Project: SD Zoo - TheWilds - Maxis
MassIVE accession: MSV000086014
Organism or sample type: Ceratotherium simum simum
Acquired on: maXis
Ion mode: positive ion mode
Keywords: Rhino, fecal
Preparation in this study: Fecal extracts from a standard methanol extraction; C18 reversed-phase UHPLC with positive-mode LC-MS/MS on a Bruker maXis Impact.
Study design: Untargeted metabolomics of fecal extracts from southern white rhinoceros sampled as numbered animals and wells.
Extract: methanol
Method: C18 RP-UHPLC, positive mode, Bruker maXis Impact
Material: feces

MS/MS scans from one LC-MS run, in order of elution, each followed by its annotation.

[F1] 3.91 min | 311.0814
* 92.051: 16 [C6H6N+]
* 108.045: 39 [C6H6NO+]
* 127.051: 4 [C5H7N2O2+]
* 141.054: 4
* 154.062: 11 [C6H8N3O2+]
* 155.069: 7
* 156.012: 37 [C6H6NO2S+]
* 156.077: 100 [C6H10N3O2+]
* 157.080: 7
* 173.059: 9
* 218.023: 8 [C6H8N3O4S+ (loss of C6H7N)]
* 230.081: 5
* 245.104: 12
* 311.081: 14 [C12H15N4O4S+ (precursor)]
Which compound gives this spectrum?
The ion is C12H15N4O4S+. (p = 1.00)

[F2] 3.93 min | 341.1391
* 133.067: 11
* 137.061: 100 [C8H9O2+]
* 161.061: 19 [C10H9O2+]
* 175.077: 22 [C11H11O2+]
* 187.075: 10
* 191.087: 21 [C15H11+]
* 199.076: 18 [C13H11O2+]
* 203.086: 12 [C16H11+]
* 219.081: 30
* 231.081: 15
* 247.076: 15 [C17H11O2+ (loss of C3H10O3)]
* 251.107: 40 [C17H15O2+ (loss of C3H6O3)]
* 252.111: 10
* 279.102: 15 [C18H15O3+ (loss of C2H6O2)]
Annotation?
The ion is C20H21O5+. (p = 1.00).
Chance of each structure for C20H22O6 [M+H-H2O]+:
  Dehydrodiconiferyl alcohol, COc1cc(C2Oc3c(OC)cc(C=CCO)cc3C2CO)ccc1O (0.09)
  COc1cc(C2Oc3cc(C=CCO)cc(OC)c3C2CO)ccc1O (0.03)
  other (0.88)

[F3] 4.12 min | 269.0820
* 98.975: 14
* 105.071: 10 [C8H9+]
* 123.045: 10 [C7H7O2+]
* 137.060: 13 [C8H9O2+]
* 169.067: 11 [C12H9O+]
* 170.071: 10
* 181.066: 13 [C13H9O+ (loss of C3H4O3)]
* 197.061: 20 [C13H9O2+ (loss of C3H4O2)]
* 198.067: 24
* 213.092: 42 [C14H13O2+ (loss of C2O2)]
* 214.093: 10
* 226.064: 44 [C14H10O3+•]
* 254.058: 42 [C15H10O4+•]
* 269.081: 100 [C16H13O4+ (precursor)]
What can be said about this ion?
The ion is C16H13O4+. (p = 1.00).
Chance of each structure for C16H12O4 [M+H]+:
  isoformononetin, COc1ccc2c(=O)c(-c3ccc(O)cc3)coc2c1 (0.35)
  Formononetin, COc1ccc(-c2coc3cc(O)ccc3c2=O)cc1 (0.14)
  other (0.51)

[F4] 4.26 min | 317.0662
* 228.041: 4
* 229.049: 3
* 245.044: 3
* 274.048: 12 [C14H10O6+•]
* 301.035: 21 [C15H9O7+ (loss of CH4)]
* 302.043: 100 [C15H10O7+•]
* 303.045: 15
* 317.067: 31 [C16H13O7+ (precursor)]
Annotation?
3-O-methylquercetin, C16H12O7, [M+H]+, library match (level 2). SMILES COc1c(-c2ccc(O)c(O)c2)oc2cc(O)cc(O)c2c1=O

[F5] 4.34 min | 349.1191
* 213.067: 4 [C12H9N2O2+]
* 305.093: 14 [C18H13N2O3+ (loss of C2H4O)]
* 319.073: 6 [C18H11N2O4+ (loss of C2H6)]
* 331.108: 7
* 333.088: 95 [C19H13N2O4+ (loss of CH4)]
* 334.092: 26
* 335.097: 4
* 349.119: 100 [C20H17N2O4+ (precursor)]
Best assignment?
Likely formula C20H16N2O4 ([M+H]+, ion C20H17N2O4+). (p = 0.97)

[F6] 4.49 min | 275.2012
* 81.071: 21 [C6H9+]
* 91.055: 42 [C7H7+]
* 93.071: 36 [C7H9+]
* 95.086: 19 [C7H11+]
* 105.071: 79 [C8H9+]
* 107.051: 18 [C7H7O+]
* 107.087: 22 [C8H11+]
* 117.071: 40 [C9H9+]
* 119.086: 81 [C9H11+]
* 131.086: 40 [C10H11+]
* 133.102: 100 [C10H13+]
* 145.102: 25 [C11H13+]
* 147.119: 47 [C11H15+]
* 275.201: 49 [C18H27O2+ (precursor)]
Annotation?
The ion is C18H27O2+. Possibly formed in the source. (p = 1.00)

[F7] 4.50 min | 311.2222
* 81.070: 73 [C6H9+]
* 91.055: 59 [C7H7+]
* 93.071: 52
* 95.086: 66 [C7H11+]
* 105.071: 100 [C8H9+]
* 107.087: 75 [C8H11+]
* 109.102: 63 [C8H13+]
* 119.086: 95 [C9H11+]
* 121.102: 59 [C9H13+]
* 133.101: 96 [C10H13+]
* 145.103: 54 [C11H13+]
* 147.117: 51 [C11H15+]
* 159.118: 67 [C12H15+]
* 275.201: 92
Annotation?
The ion is C18H31O4+. (p = 1.00)

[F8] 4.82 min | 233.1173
* 81.072: 4
* 91.055: 4
* 105.071: 5 [C8H9+]
* 121.029: 100 [C7H5O2+]
* 121.067: 4
* 122.032: 5
* 129.071: 5 [C10H9+]
* 133.102: 5 [C10H13+]
* 145.101: 11 [C11H13+ (loss of C3H4O3)]
* 149.061: 100 [C9H9O2+ (loss of C5H8O)]
* 177.095: 4
* 187.148: 16
* 205.126: 6
* 215.143: 7
Annotation?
The ion is C14H17O3+. (p = 0.99)

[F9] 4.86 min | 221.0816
* 91.056: 9 [C7H7+]
* 115.055: 8 [C9H7+]
* 133.065: 15 [C9H9O+ (loss of C3H4O3)]
* 134.073: 16 [C9H10O+•]
* 145.066: 18 [C10H9O+ (loss of C2H4O3)]
* 147.043: 12
* 162.068: 29 [C10H10O2+•]
* 165.055: 8
* 177.055: 19 [C10H9O3+ (loss of C2H4O)]
* 178.064: 15 [C10H10O3+•]
* 189.059: 7
* 191.069: 8
* 206.059: 16 [C11H10O4+•]
* 221.082: 100 [C12H13O4+ (precursor)]
What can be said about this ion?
The ion is C12H13O4+. (p = 1.00)

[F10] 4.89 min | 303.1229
* 109.066: 4
* 123.045: 5 [C7H7O2+]
* 125.062: 4
* 137.061: 51 [C8H9O2+]
* 139.075: 4
* 153.055: 100 [C8H9O3+]
* 154.059: 8
* 163.076: 7 [C10H11O2+]
* 167.071: 12 [C9H11O3+]
* 286.046: 3
What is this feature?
Likely formula C17H18O5 ([M+H]+, ion C17H19O5+). (p = 0.93).
Chance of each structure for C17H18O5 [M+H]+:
  COc1ccc(C2COc3cc(O)cc(OC)c3C2)c(O)c1 (0.23)
  8,2'-dihydroxy-7,4'-dimethoxyisoflavan, COc1ccc(C2COc3c(ccc(OC)c3O)C2)c(O)c1 (0.09)
  Afzelechin 5,4'-dimethyl ether, COc1ccc(C2Oc3cc(O)cc(OC)c3CC2O)cc1 (0.08)
  2',7-Dihydroxy-4',6-dimethoxyisoflavan, COc1ccc(C2COc3cc(O)c(OC)cc3C2)c(O)c1 (0.05)
  COc1ccc(C2COc3c(ccc(O)c3OC)C2)c(O)c1 (0.05)
  other (0.50)

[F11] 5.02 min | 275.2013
* 79.056: 11 [C6H7+]
* 91.055: 62 [C7H7+]
* 93.071: 16 [C7H9+]
* 105.071: 100 [C8H9+]
* 106.075: 12
* 107.087: 17 [C8H11+]
* 117.070: 23 [C9H9+]
* 119.087: 62 [C9H11+]
* 131.087: 30 [C10H11+]
* 133.103: 61 [C10H13+]
* 145.102: 23 [C11H13+]
* 147.119: 27
* 159.119: 14
* 275.201: 26 [C18H27O2+ (precursor)]
Which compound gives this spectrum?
The ion is C18H27O2+. (p = 1.00)

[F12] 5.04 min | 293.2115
* 79.055: 26 [C6H7+]
* 91.055: 52 [C7H7+]
* 93.070: 34 [C7H9+]
* 95.087: 27 [C7H11+]
* 105.071: 62 [C8H9+]
* 107.086: 100 [C8H11+]
* 119.086: 54 [C9H11+]
* 131.086: 31 [C10H11+]
* 133.103: 37 [C10H13+]
* 145.102: 35 [C11H13+]
* 147.118: 44 [C11H15+]
* 149.096: 26 [C10H13O+]
* 151.074: 49
* 275.200: 29
Best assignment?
Likely formula C18H28O3 ([M+H]+, ion C18H29O3+). (p = 0.74)

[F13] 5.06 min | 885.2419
* 127.039: 1
* 145.049: 1 [C4H10NaO4+]
* 177.056: 5 [C10H9O3+]
* 325.159: 1
* 329.080: 2 [C19H14NaO4+]
* 343.080: 20 [C16H16NaO7+]
* 344.088: 3 [C16H17NaO7+•]
* 385.089: 3
* 579.149: 6 [C28H28NaO12+]
* 580.149: 3
* 597.161: 4
* 598.150: 1
* 715.567: 1
* 885.243: 100 [C40H46NaO21+ (precursor)]
What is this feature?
COc1cc(C=CC(=O)OCC2OC(COC(C)=O)(OC3OC(COC(C)=O)C(OC(C)=O)C(O)C3OC(C)=O)C(OC(=O)C=Cc3ccc(O)c(OC)c3)C2O)ccc1O or a close isomer (C40H46O21, [M+Na]+). Class: Carboxylic acids and derivatives. (p = 0.93).
Chance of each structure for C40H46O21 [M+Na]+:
  COc1cc(C=CC(=O)OCC2OC(COC(C)=O)(OC3OC(COC(C)=O)C(OC(C)=O)C(O)C3OC(C)=O)C(OC(=O)C=Cc3ccc(O)c(OC)c3)C2O)ccc1O (0.17)
  COc1cc(C=CC(=O)OCC2OC(COC(C)=O)(OC3OC(COC(C)=O)C(O)C(OC(C)=O)C3OC(C)=O)C(OC(=O)C=Cc3ccc(O)c(OC)c3)C2O)ccc1O (0.10)
  COc1cc(C=CC(=O)OCC2OC(COC(C)=O)(OC3OC(COC(C)=O)C(OC(C)=O)C(OC(C)=O)C3O)C(OC(=O)C=Cc3ccc(O)c(OC)c3)C2O)ccc1O (0.06)
  COc1cc(C=CC(=O)OCC2OC(CO)(OC3OC(COC(C)=O)C(OC(C)=O)C(O)C3OC(C)=O)C(OC(=O)C=Cc3ccc(OC(C)=O)c(OC)c3)C2O)ccc1O (in silico) (0.04)
  other (0.63)

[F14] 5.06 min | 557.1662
* 123.043: 4
* 137.060: 19 [C8H9O2+]
* 145.029: 24 [C9H5O2+]
* 169.050: 15 [C8H9O4+]
* 177.056: 100 [C10H9O3+]
* 178.058: 13
* 271.097: 14 [C16H15O4+]
* 285.079: 5 [C16H13O5+]
* 555.300: 3
Annotation?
The ion is C28H29O12+. (p = 0.91)

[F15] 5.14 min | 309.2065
* 79.055: 69 [C6H7+]
* 81.071: 69 [C6H9+]
* 91.055: 70 [C7H7+]
* 105.071: 81 [C8H9+]
* 107.050: 87 [C7H7O+]
* 109.066: 82 [C7H9O+]
* 117.071: 68 [C9H9+]
* 119.087: 90 [C9H11+]
* 121.066: 62 [C8H9O+]
* 123.081: 97 [C8H11O+]
* 131.087: 86 [C10H11+]
* 135.081: 96 [C9H11O+]
* 145.101: 74 [C11H13+]
* 147.081: 100 [C10H11O+]
Identity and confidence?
The ion is C18H29O4+. (p = 1.00)

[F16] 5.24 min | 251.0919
* 134.073: 14 [C9H10O+•]
* 162.068: 100 [C10H10O2+•]
* 163.073: 11
* 165.055: 12 [C9H9O3+ (loss of C4H6O2)]
* 177.055: 11 [C10H9O3+ (loss of C3H6O2)]
* 190.063: 38 [C11H10O3+•]
* 193.050: 83 [C10H9O4+ (loss of C3H6O)]
* 194.053: 7
* 203.035: 8 [C11H7O4+ (loss of C2H8O)]
* 206.057: 12
* 221.045: 18 [C11H9O5+ (loss of C2H6)]
* 236.068: 63
* 237.072: 7
* 251.092: 30 [C13H15O5+ (precursor)]
Best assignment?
Likely formula C13H14O5 ([M+H]+, ion C13H15O5+). Class: Coumarins and derivatives. (p = 0.99)

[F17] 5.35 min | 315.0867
* 168.006: 20 [C7H4O5+•]
* 186.017: 4
* 300.064: 100 [C16H12O6+•]
* 301.068: 16
* 315.087: 22 [C17H15O6+ (precursor)]
What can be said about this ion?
Putatively Pectolinarigenin (C17H14O6, [M+H]+): COc1ccc(-c2cc(=O)c3c(O)c(OC)c(O)cc3o2)cc1 Could also be Velutin (COc1cc(O)c2c(=O)cc(-c3ccc(O)c(OC)c3)oc2c1).

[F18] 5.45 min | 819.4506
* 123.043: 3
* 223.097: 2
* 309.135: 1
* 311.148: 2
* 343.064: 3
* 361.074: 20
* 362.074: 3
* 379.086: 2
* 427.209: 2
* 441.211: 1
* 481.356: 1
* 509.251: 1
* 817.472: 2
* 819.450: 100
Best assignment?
No annotation.

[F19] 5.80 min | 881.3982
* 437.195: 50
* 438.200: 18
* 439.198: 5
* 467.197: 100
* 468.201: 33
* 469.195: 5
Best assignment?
No annotation.

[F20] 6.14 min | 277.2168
* 77.040: 11
* 79.056: 55
* 81.071: 19 [C6H9+]
* 91.055: 47 [C7H7+]
* 93.071: 100 [C7H9+]
* 95.087: 24 [C7H11+]
* 105.071: 33 [C8H9+]
* 107.086: 50 [C8H11+]
* 119.086: 23 [C9H11+]
* 121.102: 40 [C9H13+]
* 131.086: 12 [C10H11+]
* 133.102: 28 [C10H13+]
* 135.117: 41 [C10H15+]
* 149.133: 21 [C11H17+]
What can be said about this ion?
The ion is C18H29O2+. (p = 1.00)
